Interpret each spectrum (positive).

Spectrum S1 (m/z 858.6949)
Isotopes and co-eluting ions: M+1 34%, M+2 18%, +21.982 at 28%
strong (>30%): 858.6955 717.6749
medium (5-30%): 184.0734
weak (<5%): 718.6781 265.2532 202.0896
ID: Peaks explained: 717.6749 C47H89O4+, 184.0734 C5H15NO4P+. Ion formula C49H97NO8P+; adduct and structure open. RT 580 s. Energy setting: 21.

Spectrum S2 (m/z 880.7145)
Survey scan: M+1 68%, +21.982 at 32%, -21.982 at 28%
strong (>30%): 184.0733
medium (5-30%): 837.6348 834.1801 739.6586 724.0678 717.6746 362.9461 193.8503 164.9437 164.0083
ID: Lipid: PC O-44:4 (C52H98NO7P, [M+H]+). Sum composition; the individual chains are not resolved. RT 581 s. Energy setting: 21.

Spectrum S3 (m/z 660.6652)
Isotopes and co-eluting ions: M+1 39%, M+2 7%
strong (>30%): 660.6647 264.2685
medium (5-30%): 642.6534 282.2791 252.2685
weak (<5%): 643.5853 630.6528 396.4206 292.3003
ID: Peaks explained: 282.2791 C18H36NO+, 264.2685 C18H34N+, 252.2685 C17H34N+. Ion formula C44H86NO2+; adduct and structure open. Likely class: Sphingolipids. RT 585 s. Energy setting: 21.

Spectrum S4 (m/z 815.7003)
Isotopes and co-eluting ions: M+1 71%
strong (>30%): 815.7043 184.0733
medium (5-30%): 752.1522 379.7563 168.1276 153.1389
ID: Assigned ions: 184.0733 C5H15NO4P+, 153.1389 C9H17N2+. Level 3: SM 42:1;O2 | C47H95N2O6P | [M+H]+. RT 617 s. Energy setting: 21.

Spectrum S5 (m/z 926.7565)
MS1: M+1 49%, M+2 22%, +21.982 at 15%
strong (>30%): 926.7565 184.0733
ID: [M+H]+ of PC 46:2, C54H104NO8P (rule-based lipid annotation). RT 617 s. Energy setting: 21.

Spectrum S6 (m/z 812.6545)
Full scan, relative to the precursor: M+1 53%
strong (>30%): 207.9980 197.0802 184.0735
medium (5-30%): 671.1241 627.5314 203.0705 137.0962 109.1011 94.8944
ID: Formula only (level 4): ion C47H91NO7P+; adduct uncertain. RT 630 s. Energy setting: 21.

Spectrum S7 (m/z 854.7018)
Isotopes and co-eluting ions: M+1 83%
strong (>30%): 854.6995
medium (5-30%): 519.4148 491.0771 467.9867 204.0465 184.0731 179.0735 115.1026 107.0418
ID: ether phosphatidylcholine; PC O-42:3; C50H96NO7P; [M+H]+. RT 631 s. Energy setting: 21.

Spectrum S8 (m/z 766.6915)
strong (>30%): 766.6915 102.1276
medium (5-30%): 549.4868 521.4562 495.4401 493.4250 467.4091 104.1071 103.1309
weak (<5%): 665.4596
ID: Main product ions: 549.4868 C35H65O4+, 521.4562 C33H61O4+, 495.4401 C31H59O4+, 493.4250 C31H57O4+. Ion formula C47H92NO6+; adduct and structure open. RT 655 s. Energy setting: 21.

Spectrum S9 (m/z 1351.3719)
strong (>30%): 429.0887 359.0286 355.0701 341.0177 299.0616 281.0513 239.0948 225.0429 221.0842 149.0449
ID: Unassigned. RT 660 s. Energy setting: 21.

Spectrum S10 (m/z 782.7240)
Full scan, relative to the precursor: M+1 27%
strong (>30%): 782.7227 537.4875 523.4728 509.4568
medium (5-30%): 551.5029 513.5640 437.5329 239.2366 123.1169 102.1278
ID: Assigned ions: 523.4728 C33H63O4+, 509.4568 C32H61O4+. Ion formula C48H96NO6+; adduct and structure open. RT 685 s. Energy setting: 21.

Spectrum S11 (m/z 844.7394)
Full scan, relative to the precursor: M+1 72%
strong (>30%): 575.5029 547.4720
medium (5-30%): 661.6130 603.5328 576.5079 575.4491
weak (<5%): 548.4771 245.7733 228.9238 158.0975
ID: C53H98NO6+; most likely C53H94O6 as [M+NH4]+. No structure assigned. Likely class: Glycerolipids. RT 689 s. Energy setting: 21.

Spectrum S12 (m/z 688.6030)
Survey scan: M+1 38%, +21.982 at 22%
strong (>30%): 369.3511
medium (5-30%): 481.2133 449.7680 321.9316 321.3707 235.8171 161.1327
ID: Main product ions: 369.3511 C27H45+, 161.1327 C12H17+. Lipid: CE 20:5 (C47H74O2, [M+NH4]+). RT 691 s. Energy setting: 21.

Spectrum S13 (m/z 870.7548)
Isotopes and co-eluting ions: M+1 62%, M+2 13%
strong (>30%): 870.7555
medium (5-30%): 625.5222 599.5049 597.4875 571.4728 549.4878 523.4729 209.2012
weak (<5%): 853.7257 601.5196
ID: Fragments: 597.4875 C39H65O4+, 549.4878 C35H65O4+, 523.4729 C33H63O4+. [M+NH4]+ of TG 52:5, C55H96O6 (rule-based lipid annotation). RT 692 s. Energy setting: 21.

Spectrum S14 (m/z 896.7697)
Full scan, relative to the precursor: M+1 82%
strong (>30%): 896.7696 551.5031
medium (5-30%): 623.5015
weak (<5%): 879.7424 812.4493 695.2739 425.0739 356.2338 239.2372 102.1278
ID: Fragments: 879.7424 C57H99O6+, 623.5015 C41H67O4+, 551.5031 C35H67O4+, 239.2372 C16H31O+, 102.1278 C6H16N+. triacylglycerol; TG 54:6; C57H98O6; [M+NH4]+. RT 709 s. Energy setting: 21.

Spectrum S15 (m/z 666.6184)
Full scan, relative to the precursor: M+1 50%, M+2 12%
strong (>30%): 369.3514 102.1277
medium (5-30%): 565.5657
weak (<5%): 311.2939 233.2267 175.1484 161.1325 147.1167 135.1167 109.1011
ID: Ion formula C45H80NO2+; adduct and structure open. RT 715 s. Energy setting: 21.

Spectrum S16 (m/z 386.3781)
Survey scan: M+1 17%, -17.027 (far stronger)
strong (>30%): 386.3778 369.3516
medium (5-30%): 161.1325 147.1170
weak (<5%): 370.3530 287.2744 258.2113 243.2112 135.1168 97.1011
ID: Ion formula C27H48N+; adduct and structure open. RT 738 s. Energy setting: 21.

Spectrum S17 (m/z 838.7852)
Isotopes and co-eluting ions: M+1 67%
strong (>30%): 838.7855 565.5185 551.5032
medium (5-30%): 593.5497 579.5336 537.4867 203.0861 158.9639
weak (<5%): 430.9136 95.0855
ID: Peaks explained: 579.5336 C37H71O4+, 565.5185 C36H69O4+, 551.5032 C35H67O4+, 537.4867 C34H65O4+. Lipid: TG 49:0 (C52H100O6, [M+NH4]+). RT 742 s. Energy setting: 21.

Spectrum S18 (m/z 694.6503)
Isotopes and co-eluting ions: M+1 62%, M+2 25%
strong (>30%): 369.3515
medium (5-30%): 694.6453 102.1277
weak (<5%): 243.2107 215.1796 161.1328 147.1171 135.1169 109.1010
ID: Fragments: 369.3515 C27H45+, 161.1328 C12H17+. Ion formula C47H84NO2+; adduct and structure open. RT 743 s. Energy setting: 21.

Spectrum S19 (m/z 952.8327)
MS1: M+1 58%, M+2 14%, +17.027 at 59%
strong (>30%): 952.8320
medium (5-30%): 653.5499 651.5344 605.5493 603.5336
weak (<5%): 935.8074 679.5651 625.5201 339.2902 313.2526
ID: Level 3: TG 58:6 | C61H106O6 | [M+NH4]+. RT 745 s. Energy setting: 21.

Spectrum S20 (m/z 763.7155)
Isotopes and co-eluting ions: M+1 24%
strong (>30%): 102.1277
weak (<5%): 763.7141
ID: Unknown. RT 755 s. Energy setting: 21.

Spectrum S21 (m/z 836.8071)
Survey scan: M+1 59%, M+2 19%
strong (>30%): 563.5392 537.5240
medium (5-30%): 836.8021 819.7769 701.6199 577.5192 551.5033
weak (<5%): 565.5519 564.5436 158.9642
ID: Tentative composition C53H106NO5+. RT 768 s. Energy setting: 21.

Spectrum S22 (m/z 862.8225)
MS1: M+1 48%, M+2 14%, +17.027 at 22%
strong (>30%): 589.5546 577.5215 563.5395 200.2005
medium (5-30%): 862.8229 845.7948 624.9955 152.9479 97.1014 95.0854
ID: Assigned ions: 589.5546 C39H73O3+, 563.5395 C37H71O3+, 200.2005 C12H26NO+. Ion formula C55H108NO5+; adduct and structure open. RT 772 s. Energy setting: 21.

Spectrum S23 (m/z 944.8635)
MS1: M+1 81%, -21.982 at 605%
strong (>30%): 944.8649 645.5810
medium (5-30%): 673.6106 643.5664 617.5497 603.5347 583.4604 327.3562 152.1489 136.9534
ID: Peaks explained: 645.5810 C42H77O4+, 643.5664 C42H75O4+, 617.5497 C40H73O4+, 603.5347 C39H71O4+. C60H114NO6+; most likely C60H110O6 as [M+NH4]+. No structure assigned. RT 779 s. Energy setting: 21.

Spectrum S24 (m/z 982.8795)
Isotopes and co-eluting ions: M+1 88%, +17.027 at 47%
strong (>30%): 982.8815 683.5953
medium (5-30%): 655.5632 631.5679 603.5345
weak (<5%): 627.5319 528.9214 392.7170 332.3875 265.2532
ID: Main product ions: 683.5953 C45H79O4+, 603.5345 C39H71O4+, 265.2532 C18H33O+. Lipid: TG 60:5 (C63H112O6, [M+NH4]+). Only the total of carbons and double bonds is known. RT 782 s. Energy setting: 21.

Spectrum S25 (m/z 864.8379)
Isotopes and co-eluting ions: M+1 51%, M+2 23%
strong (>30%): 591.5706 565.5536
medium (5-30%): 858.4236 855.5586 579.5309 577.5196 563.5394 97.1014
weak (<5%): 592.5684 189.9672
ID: Assigned ions: 591.5706 C39H75O3+, 565.5536 C37H73O3+. Tentative composition C55H110NO5+. RT 792 s. Energy setting: 21.

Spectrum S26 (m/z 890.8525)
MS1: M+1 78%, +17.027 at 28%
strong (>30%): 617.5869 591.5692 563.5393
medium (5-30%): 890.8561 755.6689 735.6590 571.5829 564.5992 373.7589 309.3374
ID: Fragment formulas: 617.5869 C41H77O3+, 591.5692 C39H75O3+, 563.5393 C37H71O3+. Tentative composition C57H112NO5+. RT 798 s. Energy setting: 21.

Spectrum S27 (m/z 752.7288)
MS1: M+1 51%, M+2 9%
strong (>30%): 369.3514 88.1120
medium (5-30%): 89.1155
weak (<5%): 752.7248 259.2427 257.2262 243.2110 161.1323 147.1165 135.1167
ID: Fragment formulas: 369.3514 C27H45+, 147.1165 C11H15+, 135.1167 C10H15+. Ion formula C51H94NO2+; adduct and structure open. RT 818 s. Energy setting: 21.

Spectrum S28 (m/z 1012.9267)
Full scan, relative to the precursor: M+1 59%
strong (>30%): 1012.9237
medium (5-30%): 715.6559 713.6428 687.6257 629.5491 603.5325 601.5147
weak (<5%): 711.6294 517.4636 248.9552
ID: Fragment formulas: 713.6428 C47H85O4+, 711.6294 C47H83O4+, 629.5491 C41H73O4+. Lipid: TG 62:4 (C65H118O6, [M+NH4]+). RT 820 s. Energy setting: 21.

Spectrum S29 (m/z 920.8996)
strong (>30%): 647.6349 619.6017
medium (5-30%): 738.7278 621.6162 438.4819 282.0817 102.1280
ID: Fragments: 647.6349 C43H83O3+, 621.6162 C41H81O3+, 619.6017 C41H79O3+. Ion formula C59H118NO5+; adduct and structure open. Likely class: Glycerolipids. RT 839 s. Energy setting: 21.

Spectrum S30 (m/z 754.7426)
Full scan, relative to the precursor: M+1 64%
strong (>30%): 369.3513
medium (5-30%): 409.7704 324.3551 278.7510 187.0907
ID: Level 3: CE 24:0 | C51H92O2 | [M+NH4]+. RT 844 s. Energy setting: 21.

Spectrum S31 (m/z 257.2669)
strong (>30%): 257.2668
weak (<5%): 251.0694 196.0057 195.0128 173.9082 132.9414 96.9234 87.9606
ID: Unassigned. RT 892 s. Energy setting: 21.

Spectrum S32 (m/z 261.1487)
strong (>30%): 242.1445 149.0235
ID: Ion formula C16H21O3+; adduct and structure open. Another ion of the same compound would help confirm this. RT 991 s. Energy setting: 21.

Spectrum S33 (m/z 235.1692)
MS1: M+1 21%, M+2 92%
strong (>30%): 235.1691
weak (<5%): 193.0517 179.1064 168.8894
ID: Ion formula C15H23O2+; adduct and structure open. RT 1007 s. Energy setting: 21.

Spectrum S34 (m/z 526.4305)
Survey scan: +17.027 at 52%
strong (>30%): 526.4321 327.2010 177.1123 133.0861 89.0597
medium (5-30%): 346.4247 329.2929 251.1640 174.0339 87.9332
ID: Peaks explained: 327.2010 C14H31O8+, 251.1640 C15H23O3+. C27H60NO8+; most likely C27H56O8 as [M+NH4]+. No structure assigned. RT 1058 s. Energy setting: 21.
Candidates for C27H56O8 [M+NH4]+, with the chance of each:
  CCCCCCCCCCCC(C)OCCOCCOCCOCCOCCOCCOCCO (in silico): 7%
  CCCCCCCCCCCCCOCCOCCOCCOCCOCCOCCOCCO: 7%
  other: 86%

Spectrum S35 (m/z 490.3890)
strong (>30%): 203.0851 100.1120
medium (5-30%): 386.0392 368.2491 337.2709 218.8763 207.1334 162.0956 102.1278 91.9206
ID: Fragments: 203.0851 C16H11+, 102.1278 C6H16N+, 100.1120 C6H14N+. Ion formula C30H52NO4+; adduct and structure open. RT 1142 s. Energy setting: 21.

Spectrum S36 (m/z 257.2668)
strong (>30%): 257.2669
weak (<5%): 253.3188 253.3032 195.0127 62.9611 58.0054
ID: Unknown. RT 1161 s. Energy setting: 21.

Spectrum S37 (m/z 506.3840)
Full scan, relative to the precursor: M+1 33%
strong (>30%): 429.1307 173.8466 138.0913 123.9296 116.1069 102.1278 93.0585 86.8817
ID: Fragment formulas: 138.0913 C8H12NO+, 116.1069 C6H14NO+, 102.1278 C6H16N+. Ion formula C30H52NO5+; adduct and structure open. RT 1178 s. Energy setting: 21.

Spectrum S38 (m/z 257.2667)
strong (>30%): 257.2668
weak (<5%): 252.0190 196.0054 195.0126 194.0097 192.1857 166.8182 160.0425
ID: Unknown. RT 1196 s. Energy setting: 21.

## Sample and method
Organism or sample type: Homo sapiens; human cytomegalovirus
Mass spectrometer: Thermo Orbitrap Exploris 240
Study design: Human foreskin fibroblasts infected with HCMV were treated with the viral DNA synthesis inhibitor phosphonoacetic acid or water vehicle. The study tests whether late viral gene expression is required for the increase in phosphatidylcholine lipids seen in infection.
Time: 72 hours post infection
Strain: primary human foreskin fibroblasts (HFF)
Method: positive mode, reversed phase C18
Treatment: HCMV infection with vehicle (water)
Material: cultured primary fibroblast cells
Title: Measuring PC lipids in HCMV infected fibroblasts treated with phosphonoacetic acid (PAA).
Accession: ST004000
